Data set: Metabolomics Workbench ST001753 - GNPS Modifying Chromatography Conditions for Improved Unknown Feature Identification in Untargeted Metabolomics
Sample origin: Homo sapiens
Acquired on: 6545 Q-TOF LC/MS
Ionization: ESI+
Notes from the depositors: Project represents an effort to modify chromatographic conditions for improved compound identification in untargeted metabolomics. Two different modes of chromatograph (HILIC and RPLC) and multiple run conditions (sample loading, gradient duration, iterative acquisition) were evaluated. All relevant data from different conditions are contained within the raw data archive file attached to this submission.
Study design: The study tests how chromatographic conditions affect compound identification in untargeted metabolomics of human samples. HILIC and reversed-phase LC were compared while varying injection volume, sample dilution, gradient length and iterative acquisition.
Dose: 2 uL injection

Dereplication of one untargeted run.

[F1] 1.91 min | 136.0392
42.0344  62
53.0392  64 <C4H5+ (loss of C3HNO2)>
67.0182  12 <C4H3O+ (loss of C3H3NO)>
79.0179  10 <C5H3O+ (loss of C2H3NO)>
80.0493  43 <C5H6N+ (loss of C2O2)>
84.0436  10
92.0493  100 <C6H6N+ (loss of CO2)>
95.0117  17 <C5H3O2+ (loss of C2H3N)>
108.0442  28 <C6H6NO+ (loss of CO)>
136.0393  21 <precursor>
Annotation?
Composition C7H6NO2+; not identified further. Class: Pyridines and derivatives. Confidence 1.00.

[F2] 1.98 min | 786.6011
184.0726  100 <C5H15NO4P+>
185.0740  3
786.5978  75 <precursor>
Best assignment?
Composition C44H85NO8P+; not identified further. Class: Glycerophospholipids. Confidence 1.00.

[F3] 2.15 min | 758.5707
184.0722  100 <C5H15NO4P+>
758.5676  63 <precursor>
What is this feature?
Fragments are those of a phosphatidylcholine. Mass fits PC 34:2, C42H80NO8P, as [M+H]+.

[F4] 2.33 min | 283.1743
43.0176  10 <C2H3O+>
45.0343  100 <C2H5O+>
57.0683  3
87.0439  9 <C4H7O2+>
89.0590  34 <C4H9O2+>
133.0848  8 <C6H13O3+>
159.0791  4
161.1348  7
177.0873  13
195.1216  5 <C8H19O5+ (loss of C4H8O2)>
Best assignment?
Hexaethylene glycol, OCCOCCOCCOCCOCCOCCO or a close isomer (C12H26O7, [M+H]+). Confidence 0.93.
Candidates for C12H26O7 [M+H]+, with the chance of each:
Hexaethylene glycol, OCCOCCOCCOCCOCCOCCO, p=0.47
not listed, p=0.53

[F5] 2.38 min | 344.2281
45.0345  21
73.0284  10 <C3H5O2+>
89.0596  83 <C4H9O2+ (piece *CCOCCO)>
115.0575  61
117.0194  17
133.0860  100 <C6H13O3+ (piece *CCOCCOCCO)>
159.0474  22
159.0830  23
177.1121  12 <C8H17O4+ (piece *CCOCCOCCOCCO)>
282.2580  12
Best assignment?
C14H30O8, seen as [M+NH4]+; assigned to heptaethylene glycol, OCCOCCOCCOCCOCCOCCOCCO. Confidence 1.00.
Candidates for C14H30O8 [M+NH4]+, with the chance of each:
heptaethylene glycol, OCCOCCOCCOCCOCCOCCOCCO, p=1.00
not listed, p=0.00

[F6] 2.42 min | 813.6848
86.0947  8
117.0890  5
184.0720  100 <C5H15NO4P+>
185.0722  11
186.0831  3
415.4816  4
437.1861  3
540.2095  5
813.6838  44 <precursor>
What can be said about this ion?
Lipid: SM 42:2;O2 (C47H93N2O6P, [M+H]+). Only the total of carbons and double bonds is known.

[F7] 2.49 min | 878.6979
86.0951  3
184.0725  74 <C5H15NO4P+>
185.0741  6
337.2704  3
878.6988  100 <precursor>
What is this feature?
ether phosphatidylcholine; PC O-44:5; C52H96NO7P; [M+H]+. Sum composition; the individual chains are not resolved.

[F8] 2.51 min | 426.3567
60.0805  13 <C3H10N+>
69.0708  5
85.0283  57 <C4H5O2+>
89.0598  8
121.0993  3
125.0964  3 <C8H13O+>
247.2360  3
297.1997  6
367.2788  12
426.3560  100 <precursor>
Identity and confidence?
Composition C25H48NO4+; not identified further. Confidence 1.00.

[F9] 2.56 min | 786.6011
104.1081  4
184.0728  100 <C5H15NO4P+>
185.0762  5
186.0763  4
786.6003  71 <precursor>
Identity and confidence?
Lipid: PC 36:2 (C44H84NO8P, [M+H]+). Sum composition; the individual chains are not resolved.

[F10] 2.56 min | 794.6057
184.0724  100 <C5H15NO4P+>
185.0760  7
794.6041  95 <precursor>
Best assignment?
Level 3: PC O-38:5 | C46H84NO7P | [M+H]+.

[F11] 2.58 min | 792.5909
184.0726  100 <C5H15NO4P+>
792.5891  90 <precursor>
Identity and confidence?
Lipid: PC O-38:6 (C46H82NO7P, [M+H]+). Sum composition; the individual chains are not resolved.

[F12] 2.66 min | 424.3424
60.0815  23 <C3H10N+>
69.0706  5 <C5H9+>
83.0856  10 <C6H11+>
85.0284  100 <C4H5O2+>
89.0602  4
97.1013  5 <C7H13+>
133.0848  4
144.1006  4 <C7H14NO2+>
424.3411  96 <precursor>
Annotation?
Composition C25H46NO4+; not identified further. Confidence 1.00.

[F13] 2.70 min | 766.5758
184.0729  100 <C5H15NO4P+>
766.5734  77 <precursor>
What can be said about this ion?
Composition C44H81NO7P+; not identified further. Confidence 0.99.

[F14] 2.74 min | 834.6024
184.0725  82 <C5H15NO4P+>
834.5992  100 <precursor>
Annotation?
[M+H]+ of PC 40:6, C48H84NO8P. Confidence 0.98.

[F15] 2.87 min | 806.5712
184.0726  95 <C5H15NO4P+>
806.5695  100 <precursor>
Best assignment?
[M+H]+ of PC 38:6, C46H80NO8P. Confidence 0.94.

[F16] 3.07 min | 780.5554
184.0728  100 <C5H15NO4P+>
780.5526  80 <precursor>
What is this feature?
C44H79NO8P+; most likely C44H78NO8P as [M+H]+. No structure assigned. Class: Glycerophospholipids. Confidence 1.00.

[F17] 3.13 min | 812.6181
184.0728  82 <C5H15NO4P+>
185.0761  3
812.6151  100 <precursor>
Identity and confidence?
C46H87NO8P+; most likely C46H86NO8P as [M+H]+. No structure assigned. Confidence 1.00.

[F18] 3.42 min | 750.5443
44.0500  12 <C2H6N+>
361.2722  100 <C23H37O3+>
362.2771  13
364.2559  11
387.2857  27
390.2758  39 <C20H41NO4P+>
392.2880  11
484.2787  7 <C25H43NO6P+>
609.5243  27 <C41H69O3+>
750.5419  29 <precursor>
Identity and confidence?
C43H77NO7P+; most likely C43H76NO7P as [M+H]+. No structure assigned. Class: Glycerophospholipids. Confidence 0.93.

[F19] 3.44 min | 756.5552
184.0729  100 <C5H15NO4P+>
756.5534  74 <precursor>
Best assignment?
C42H79NO8P+; most likely C42H78NO8P as [M+H]+. No structure assigned. Confidence 0.98.

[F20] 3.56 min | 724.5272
44.0492  8 <C2H6N+>
201.1638  5 <C15H21+>
203.1764  6
361.2732  100 <C23H37O3+>
362.2750  15
364.2602  55 <C18H39NO4P+>
365.2635  7
484.2832  5 <C25H43NO6P+>
583.5048  15 <C39H67O3+>
724.5262  16 <precursor>
Annotation?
C41H75NO7P+; most likely C41H74NO7P as [M+H]+. No structure assigned. Class: Glycerophospholipids. Confidence 0.95.
